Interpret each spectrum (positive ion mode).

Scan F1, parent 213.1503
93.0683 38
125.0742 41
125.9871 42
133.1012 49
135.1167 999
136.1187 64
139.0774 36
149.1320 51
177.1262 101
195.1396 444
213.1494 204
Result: Ion C12H21O3+, likely [M+H]+ of C12H20O3; structure open. Estimated probability 0.94. RT 2.5 min.
Annotated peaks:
- 133.1012 = C10H13+ loss of C2H8O3
- 135.1167 = C10H15+ loss of C2H6O3
- 149.1320 = C11H17+ loss of CH2O2 + H2O
- 177.1262 = C12H17O+ loss of 2 H2O
- 195.1396 = C12H19O2+ loss of H2O
- 213.1494 = C12H21O3+ precursor
Structure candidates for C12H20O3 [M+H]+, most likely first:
- cucurbic acid, CCC=CCC1C(O)CCC1CC(=O)O: 0.49
- CCC=CCC1CCC(O)C1CC(=O)O: 0.04
- CCCCCC12OC(=O)CC1CCC2O: 0.03
- not listed: 0.44

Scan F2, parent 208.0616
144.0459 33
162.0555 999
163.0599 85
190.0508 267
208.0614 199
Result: Composition C10H10NO4+; not identified further. Estimated probability 1.00. RT 1.6 min.
Annotated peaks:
- 162.0555 = C9H8NO2+ loss of CH2O2
- 190.0508 = C10H8NO3+ loss of H2O
- 208.0614 = C10H10NO4+ precursor

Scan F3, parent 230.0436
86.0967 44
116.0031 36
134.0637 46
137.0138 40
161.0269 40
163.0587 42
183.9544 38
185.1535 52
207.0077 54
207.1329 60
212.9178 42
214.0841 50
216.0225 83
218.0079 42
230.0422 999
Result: No annotation. RT 1.5 min.

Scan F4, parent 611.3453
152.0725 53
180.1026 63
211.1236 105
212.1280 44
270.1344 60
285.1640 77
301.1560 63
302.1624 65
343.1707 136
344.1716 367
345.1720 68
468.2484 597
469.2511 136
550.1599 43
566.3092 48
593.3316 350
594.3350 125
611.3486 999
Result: Ion C33H47N4O7+, likely [M+H]+ of C33H46N4O7; structure open. Estimated probability 0.92. RT 3.4 min.
Annotated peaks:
- 180.1026 = C10H14NO2+
- 211.1236 = C14H15N2+
- 270.1344 = C13H20NO5+
- 301.1560 = C17H21N2O3+
- 343.1707 = C24H23O2+
- 344.1716 = C16H26NO7+
- 468.2484 = C26H34N3O5+
- 593.3316 = C33H45N4O6+ loss of H2O
- 611.3486 = C33H47N4O7+ precursor

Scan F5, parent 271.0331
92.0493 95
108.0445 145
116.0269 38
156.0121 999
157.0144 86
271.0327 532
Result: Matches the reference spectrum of sulfamethizole. Formula C9H10N4O2S2, ion [M+H]+, structure Cc1nnc(NS(=O)(=O)c2ccc(N)cc2)s1. Isomers are not excluded. RT 2.2 min.
Annotated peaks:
- 92.0493 = C6H6N+ (*c1ccc(N)cc1)
- 108.0445 = C6H6NO+
- 116.0269 = C3H6N3S+
- 156.0121 = C6H6NO2S+ (*S(=O)(=O)c1ccc(N)cc1)
- 271.0327 = C9H11N4O2S2+ precursor

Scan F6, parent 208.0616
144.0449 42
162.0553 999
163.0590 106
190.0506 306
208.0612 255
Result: Composition C10H10NO4+; not identified further. Estimated probability 1.00. RT 1.6 min.
Annotated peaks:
- 144.0449 = C9H6NO+ loss of CH2O2 + H2O
- 162.0553 = C9H8NO2+ loss of CH2O2
- 190.0506 = C10H8NO3+ loss of H2O
- 208.0612 = C10H10NO4+ precursor

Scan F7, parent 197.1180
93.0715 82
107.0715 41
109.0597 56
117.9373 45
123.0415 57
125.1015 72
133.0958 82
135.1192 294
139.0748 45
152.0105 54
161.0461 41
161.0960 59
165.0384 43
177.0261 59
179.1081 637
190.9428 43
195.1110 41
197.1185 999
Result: Ion C11H17O3+, likely [M+H]+ of C11H16O3; structure open. Estimated probability 0.91. RT 2.7 min.
Annotated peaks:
- 107.0715 = C4H11O3+ loss of C7H6
- 139.0748 = C8H11O2+ loss of C3H6O
- 161.0960 = C11H13O+ loss of 2 H2O
- 179.1081 = C11H15O2+ loss of H2O
- 197.1185 = C11H17O3+ precursor
Structure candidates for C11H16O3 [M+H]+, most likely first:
- Loliolide, CC1(C)CC(O)CC2(C)OC(=O)C=C12: 0.35
- CC1(C)CC2=CC(=O)OC2C(C)(O)C1: 0.06
- 4,13-dioxabicyclo[8.2.1]tridec-1(12)-en-5-one, O=C1CCCCC2CC=C(CCO1)O2: 0.05
- not listed: 0.54

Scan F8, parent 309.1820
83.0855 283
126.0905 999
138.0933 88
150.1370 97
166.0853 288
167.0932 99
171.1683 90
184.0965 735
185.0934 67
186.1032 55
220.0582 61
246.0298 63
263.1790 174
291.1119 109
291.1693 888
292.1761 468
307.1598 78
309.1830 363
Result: Ion C16H25N2O4+, likely [M+H]+ of C16H24N2O4; structure open. Estimated probability 0.83. RT 3.0 min.
Annotated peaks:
- 83.0855 = C6H11+
- 126.0905 = C7H12NO+
- 166.0853 = C9H12NO2+
- 184.0965 = C9H14NO3+
- 185.0934 = C8H13N2O3+
- 291.1693 = C16H23N2O3+ loss of H2O
- 309.1830 = C16H25N2O4+ precursor

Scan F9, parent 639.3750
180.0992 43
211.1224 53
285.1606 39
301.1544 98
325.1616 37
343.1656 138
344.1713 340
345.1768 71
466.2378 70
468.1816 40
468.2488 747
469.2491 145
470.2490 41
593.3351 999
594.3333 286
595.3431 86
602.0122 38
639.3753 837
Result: Ion C35H51N4O7+, likely [M+H]+ of C35H50N4O7; structure open. Estimated probability 0.90. RT 3.7 min.
Annotated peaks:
- 211.1224 = C14H15N2+
- 301.1544 = C17H21N2O3+
- 343.1656 = C19H23N2O4+
- 344.1713 = C16H26NO7+
- 468.2488 = C26H34N3O5+
- 593.3351 = C33H45N4O6+ loss of C2H6O
- 639.3753 = C35H51N4O7+ precursor

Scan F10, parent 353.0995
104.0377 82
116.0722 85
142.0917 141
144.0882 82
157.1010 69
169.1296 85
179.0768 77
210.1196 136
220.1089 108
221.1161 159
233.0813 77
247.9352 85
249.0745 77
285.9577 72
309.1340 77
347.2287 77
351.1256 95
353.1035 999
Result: Unknown. RT 3.1 min.

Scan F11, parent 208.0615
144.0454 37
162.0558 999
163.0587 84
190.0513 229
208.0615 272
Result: Composition C10H10NO4+; not identified further. Estimated probability 1.00. RT 1.5 min.
Annotated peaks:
- 162.0558 = C9H8NO2+ loss of CH2O2
- 190.0513 = C10H8NO3+ loss of H2O
- 208.0615 = C10H10NO4+ precursor

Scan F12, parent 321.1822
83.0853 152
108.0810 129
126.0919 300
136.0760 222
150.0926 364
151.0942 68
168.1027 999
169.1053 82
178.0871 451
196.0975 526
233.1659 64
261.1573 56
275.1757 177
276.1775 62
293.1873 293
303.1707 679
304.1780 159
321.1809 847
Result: Ion C17H25N2O4+, likely [M+H]+ of C17H24N2O4; structure open. Estimated probability 0.91. RT 3.4 min.
Annotated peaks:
- 83.0853 = C6H11+
- 108.0810 = C7H10N+
- 126.0919 = C7H12NO+
- 136.0760 = C8H10NO+
- 150.0926 = C9H12NO+
- 168.1027 = C9H14NO2+
- 178.0871 = C10H12NO2+
- 196.0975 = C10H14NO3+
- 233.1659 = C14H21N2O+ loss of C3H4O3
- 275.1757 = C16H23N2O2+ loss of CH2O2
- 293.1873 = C16H25N2O3+ loss of CO
- 303.1707 = C17H23N2O3+ loss of H2O
- 321.1809 = C17H25N2O4+ precursor

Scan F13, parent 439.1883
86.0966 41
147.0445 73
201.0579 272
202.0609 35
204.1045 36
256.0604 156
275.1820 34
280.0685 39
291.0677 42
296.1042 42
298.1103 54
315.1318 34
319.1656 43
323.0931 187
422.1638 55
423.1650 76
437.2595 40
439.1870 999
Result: Composition C24H27N2O6+; not identified further. Estimated probability 0.94. RT 2.7 min.
Annotated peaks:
- 86.0966 = C5H12N+
- 147.0445 = C9H7O2+
- 256.0604 = C14H10NO4+
- 315.1318 = C17H19N2O4+
- 319.1656 = C17H23N2O4+
- 323.0931 = C19H15O5+
- 439.1870 = C24H27N2O6+ precursor

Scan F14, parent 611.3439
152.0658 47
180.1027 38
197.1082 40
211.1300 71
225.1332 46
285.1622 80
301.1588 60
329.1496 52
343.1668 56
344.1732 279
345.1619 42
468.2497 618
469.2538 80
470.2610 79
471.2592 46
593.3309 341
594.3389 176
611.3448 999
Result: Ion C33H47N4O7+, likely [M+H]+ of C33H46N4O7; structure open. Estimated probability 0.91. RT 3.5 min.
Annotated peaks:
- 152.0658 = C3H10N3O4+
- 180.1027 = C10H14NO2+
- 197.1082 = C13H13N2+
- 211.1300 = C7H19N2O5+
- 301.1588 = C22H21O+
- 329.1496 = C18H21N2O4+
- 345.1619 = C22H21N2O2+
- 468.2497 = C26H34N3O5+
- 471.2592 = C25H35N4O5+
- 593.3309 = C33H45N4O6+ loss of H2O
- 611.3448 = C33H47N4O7+ precursor

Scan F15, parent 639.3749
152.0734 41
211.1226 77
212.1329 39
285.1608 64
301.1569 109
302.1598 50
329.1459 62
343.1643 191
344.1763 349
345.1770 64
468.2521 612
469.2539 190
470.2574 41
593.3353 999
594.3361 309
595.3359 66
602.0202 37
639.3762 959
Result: Ion C35H51N4O7+, likely [M+H]+ of C35H50N4O7; structure open. Estimated probability 0.90. RT 3.7 min.
Annotated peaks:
- 211.1226 = C14H15N2+
- 285.1608 = C17H21N2O2+
- 329.1459 = C13H21N4O6+
- 343.1643 = C19H23N2O4+
- 344.1763 = C22H22N3O+
- 468.2521 = C26H34N3O5+
- 593.3353 = C33H45N4O6+ loss of C2H6O
- 595.3359 = C34H47N2O7+ loss of CH4N2
- 639.3762 = C35H51N4O7+ precursor

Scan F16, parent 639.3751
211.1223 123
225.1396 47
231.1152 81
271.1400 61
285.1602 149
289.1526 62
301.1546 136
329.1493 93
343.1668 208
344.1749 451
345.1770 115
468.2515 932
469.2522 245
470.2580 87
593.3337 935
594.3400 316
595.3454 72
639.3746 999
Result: Ion C35H51N4O7+, likely [M+H]+ of C35H50N4O7; structure open. Estimated probability 0.90. RT 3.7 min.
Annotated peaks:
- 211.1223 = C14H15N2+
- 225.1396 = C15H17N2+
- 231.1152 = C18H15+
- 271.1400 = C11H19N4O4+
- 285.1602 = C17H21N2O2+
- 301.1546 = C17H21N2O3+
- 329.1493 = C18H21N2O4+
- 344.1749 = C22H22N3O+
- 468.2515 = C26H34N3O5+
- 593.3337 = C33H45N4O6+ loss of C2H6O

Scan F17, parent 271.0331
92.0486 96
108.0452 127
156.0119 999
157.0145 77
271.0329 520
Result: [M+H]+ of sulfamethizole (C9H10N4O2S2); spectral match. Cc1nnc(NS(=O)(=O)c2ccc(N)cc2)s1 A positional isomer or stereoisomer could give the same spectrum. RT 2.2 min.
Annotated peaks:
- 92.0486 = C6H6N+ (*c1ccc(N)cc1)
- 108.0452 = C6H6NO+
- 156.0119 = C6H6NO2S+ (*S(=O)(=O)c1ccc(N)cc1)
- 271.0329 = C9H11N4O2S2+ precursor

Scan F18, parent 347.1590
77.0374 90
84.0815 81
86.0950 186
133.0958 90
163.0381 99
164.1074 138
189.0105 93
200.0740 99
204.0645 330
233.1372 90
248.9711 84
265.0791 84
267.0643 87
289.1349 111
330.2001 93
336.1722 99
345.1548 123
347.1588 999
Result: No annotation. RT 2.6 min.

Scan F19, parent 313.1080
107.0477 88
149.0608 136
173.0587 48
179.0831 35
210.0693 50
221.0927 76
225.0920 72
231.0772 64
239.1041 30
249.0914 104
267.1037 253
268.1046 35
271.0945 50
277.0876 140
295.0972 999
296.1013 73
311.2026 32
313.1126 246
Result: Ion C18H17O5+, likely [M+H]+ of C18H16O5; structure open. Estimated probability 0.85. RT 3.1 min.
Annotated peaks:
- 149.0608 = C9H9O2+
- 173.0587 = C11H9O2+
- 225.0920 = C15H13O2+ loss of C3H4O3
- 249.0914 = C17H13O2+ loss of CH2O2 + H2O
- 267.1037 = C17H15O3+ loss of CH2O2
- 271.0945 = C16H15O4+ loss of C2H2O
- 277.0876 = C18H13O3+ loss of 2 H2O
- 295.0972 = C18H15O4+ loss of H2O

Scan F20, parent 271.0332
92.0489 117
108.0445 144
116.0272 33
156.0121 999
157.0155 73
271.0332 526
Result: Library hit: sulfamethizole; C9H10N4O2S2; [M+H]+; Cc1nnc(NS(=O)(=O)c2ccc(N)cc2)s1. No standard was run, so an isomer is possible. RT 2.2 min.
Annotated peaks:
- 92.0489 = C6H6N+ (*c1ccc(N)cc1)
- 108.0445 = C6H6NO+
- 116.0272 = C3H6N3S+
- 156.0121 = C6H6NO2S+ (*S(=O)(=O)c1ccc(N)cc1)
- 271.0332 = C9H11N4O2S2+ precursor

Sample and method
Organism: Homo sapiens
Mass spectrometer: impact
Run details: clinical group: healthy; method: C18 reverse phase, ESI positive, Maxis Impact HD; time: day 6; material: feces; extract: ethanol-water (9:1)
Study: Malawi Legume Study
Repository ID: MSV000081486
